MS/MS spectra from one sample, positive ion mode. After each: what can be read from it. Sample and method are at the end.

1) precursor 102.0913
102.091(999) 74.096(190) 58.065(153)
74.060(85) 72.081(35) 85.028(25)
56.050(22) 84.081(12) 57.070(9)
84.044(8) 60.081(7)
Ion formula C5H12NO+; adduct and structure open. Confidence 1.00. Elutes at 19.8 min.
Annotated peaks: 102.091: precursor | 84.081: C5H10N+ (H2O lost) | 74.096: C4H12N+ (CO lost) | 74.060: C3H8NO+ (C2H4 lost) | 72.081: C4H10N+ (CH2O lost) | 58.065: C3H8N+ (C2H4O lost) | 57.070: C4H9+ (CH3NO lost) | 56.050: C3H6N+ (C2H6O lost)

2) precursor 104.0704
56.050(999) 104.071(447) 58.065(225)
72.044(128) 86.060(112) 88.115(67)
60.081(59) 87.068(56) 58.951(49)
Ion formula C4H10NO2+; adduct and structure open. Confidence 1.00. Elutes at 19.8 min.
Annotated peaks: 104.071: precursor | 86.060: C4H8NO+ (H2O lost) | 72.044: C3H6NO+ (CH4O lost) | 60.081: C3H10N+ (CO2 lost) | 58.065: C3H8N+ (CH2O2 lost) | 56.050: C3H6N+ (CH4O2 lost)

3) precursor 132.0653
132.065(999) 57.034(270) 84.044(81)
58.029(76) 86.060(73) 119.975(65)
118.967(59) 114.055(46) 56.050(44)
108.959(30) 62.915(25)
Ion formula C5H10NO3+; adduct and structure open. Confidence 0.99. Elutes at 19.8 min.
Candidates for C5H9NO3 [M+H]+, with the chance of each: [2-(hydroxymethyl)-4,5-dihydro-1,3-oxazol-4-yl]methanol, OCC1=NC(CO)CO1 0.12 | 2-(hydroxymethyl)-3,4-dihydro-2H-pyrrole-3,4-diol, OCC1N=CC(O)C1O 0.10 | [4-(hydroxymethyl)-5H-1,3-oxazol-4-yl]methanol, OCC1(CO)COC=N1 0.05 | none of these 0.73
Annotated peaks: 132.065: precursor | 114.055: C5H8NO2+ (H2O lost) | 86.060: C4H8NO+ (CH2O2 lost) | 84.044: C4H6NO+ (CH4O2 lost) | 58.029: C2H4NO+ (C3H6O2 lost) | 57.034: C3H5O+ (C2H5NO2 lost) | 56.050: C3H6N+ (C2H4O3 lost)

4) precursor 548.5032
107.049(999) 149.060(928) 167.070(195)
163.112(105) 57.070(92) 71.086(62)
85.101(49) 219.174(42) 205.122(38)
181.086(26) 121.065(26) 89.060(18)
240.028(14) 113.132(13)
Ion formula C35H66NO3+; adduct and structure open. Likely class: Fatty Acyls. Confidence 0.99. Elutes at 19.9 min.
Annotated peaks: 219.174: C15H23O+ | 167.070: C9H11O3+ | 163.112: C11H15O+ | 149.060: C9H9O2+ | 107.049: C7H7O+ | 85.101: C6H13+ | 71.086: C5H11+ | 57.070: C4H9+

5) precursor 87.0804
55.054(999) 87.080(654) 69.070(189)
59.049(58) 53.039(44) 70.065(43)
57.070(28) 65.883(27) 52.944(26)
Ion C5H11O+, likely [M+H]+ of C5H10O; structure open. Likely class: Organooxygen compounds. Confidence 1.00. Elutes at 19.9 min.
Candidates for C5H10O [M+H]+, with the chance of each: Pentanal, CCCCC=O 0.06 | 2-Pentanone, CCCC(C)=O 0.05 | Isovaleraldehyde, CC(C)CC=O 0.05 | none of these 0.84
Annotated peaks: 87.080: precursor | 69.070: C5H9+ (H2O lost) | 59.049: C3H7O+ (C2H4 lost) | 55.054: C4H7+ (CH4O lost) | 53.039: C4H5+ (CH6O lost)

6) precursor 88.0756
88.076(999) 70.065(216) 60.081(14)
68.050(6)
Ion C4H10NO+, likely [M+H]+ of C4H9NO; structure open. Confidence 0.97. Elutes at 19.9 min.
Candidates for C4H9NO [M+H]+, with the chance of each: Morpholine, C1COCCN1 0.33 | 2-(1-Aziridinyl)ethanol, OCCN1CC1 0.06 | none of these 0.61
Annotated peaks: 88.076: precursor | 70.065: C4H8N+ (H2O lost) | 60.081: C3H10N+ (CO lost)

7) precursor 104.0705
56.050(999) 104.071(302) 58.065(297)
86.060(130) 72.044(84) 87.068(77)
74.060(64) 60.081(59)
Ion formula C4H10NO2+; adduct and structure open. Confidence 1.00. Elutes at 20.0 min.
Annotated peaks: 104.071: precursor | 86.060: C4H8NO+ (H2O lost) | 74.060: C3H8NO+ (CH2O lost) | 72.044: C3H6NO+ (CH4O lost) | 60.081: C3H10N+ (CO2 lost) | 58.065: C3H8N+ (CH2O2 lost) | 56.050: C3H6N+ (CH4O2 lost)

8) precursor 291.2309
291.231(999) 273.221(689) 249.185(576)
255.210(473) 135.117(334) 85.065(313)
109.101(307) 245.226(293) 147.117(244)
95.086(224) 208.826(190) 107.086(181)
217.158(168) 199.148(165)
Ion formula C19H31O2+; adduct and structure open. Confidence 1.00. Elutes at 20.0 min.
Annotated peaks: 291.231: precursor | 273.221: C19H29O+ (H2O lost) | 255.210: C19H27+ (2 H2O lost) | 249.185: C16H25O2+ (C3H6 lost) | 245.226: C18H29+ (CH2O2 lost) | 217.158: C15H21O+ (C4H10O lost) | 147.117: C11H15+ | 135.117: C10H15+ | 109.101: C8H13+ | 107.086: C8H11+ | 95.086: C7H11+ | 85.065: C5H9O+

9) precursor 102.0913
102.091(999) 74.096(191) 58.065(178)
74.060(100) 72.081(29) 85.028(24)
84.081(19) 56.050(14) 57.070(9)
Ion formula C5H12NO+; adduct and structure open. Confidence 1.00. Elutes at 20.0 min.
Annotated peaks: 102.091: precursor | 84.081: C5H10N+ (H2O lost) | 74.096: C4H12N+ (CO lost) | 74.060: C3H8NO+ (C2H4 lost) | 72.081: C4H10N+ (CH2O lost) | 58.065: C3H8N+ (C2H4O lost) | 57.070: C4H9+ (CH3NO lost) | 56.050: C3H6N+ (C2H6O lost)

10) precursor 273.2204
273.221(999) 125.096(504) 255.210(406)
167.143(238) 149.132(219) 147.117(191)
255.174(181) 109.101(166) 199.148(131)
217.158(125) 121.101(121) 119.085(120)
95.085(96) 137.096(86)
Ion formula C19H29O+; adduct and structure open. Confidence 0.99. May be an in-source fragment of scan 8. Elutes at 20.0 min.
Annotated peaks: 273.221: precursor | 255.210: C19H27+ (H2O lost) | 217.158: C15H21O+ (C4H8 lost) | 199.148: C15H19+ (C4H10O lost) | 167.143: C11H19O+ | 149.132: C11H17+ | 147.117: C11H15+ | 137.096: C9H13O+ | 125.096: C8H13O+ | 121.101: C9H13+ | 119.085: C9H11+ | 109.101: C8H13+ | 95.085: C7H11+

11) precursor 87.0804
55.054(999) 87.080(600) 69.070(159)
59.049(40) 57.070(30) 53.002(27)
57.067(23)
Ion C5H11O+, likely [M+H]+ of C5H10O; structure open. Likely class: Organooxygen compounds. Confidence 1.00. Elutes at 20.1 min.
Candidates for C5H10O [M+H]+, with the chance of each: Pentanal, CCCCC=O 0.06 | 2-Pentanone, CCCC(C)=O 0.05 | Isovaleraldehyde, CC(C)CC=O 0.05 | none of these 0.84
Annotated peaks: 87.080: precursor | 69.070: C5H9+ (H2O lost) | 59.049: C3H7O+ (C2H4 lost) | 55.054: C4H7+ (CH4O lost)

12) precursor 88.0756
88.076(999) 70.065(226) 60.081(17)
Ion C4H10NO+, likely [M+H]+ of C4H9NO; structure open. Confidence 0.96. Elutes at 20.1 min.
Candidates for C4H9NO [M+H]+, with the chance of each: Isobutyramide, CC(C)C(N)=O 0.14 | 2-(1-Aziridinyl)ethanol, OCCN1CC1 0.05 | pyrrolidin-3-ol, OC1CCNC1 0.03 | none of these 0.78
Annotated peaks: 88.076: precursor | 70.065: C4H8N+ (H2O lost) | 60.081: C3H10N+ (CO lost)

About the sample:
Acquired on: Q Exactive HF
Material: river surface water
Extract: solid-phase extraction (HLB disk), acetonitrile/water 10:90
Method: LC-HRMS Q Exactive HF, positive mode
Setting: river, Luxembourg monitoring
Title: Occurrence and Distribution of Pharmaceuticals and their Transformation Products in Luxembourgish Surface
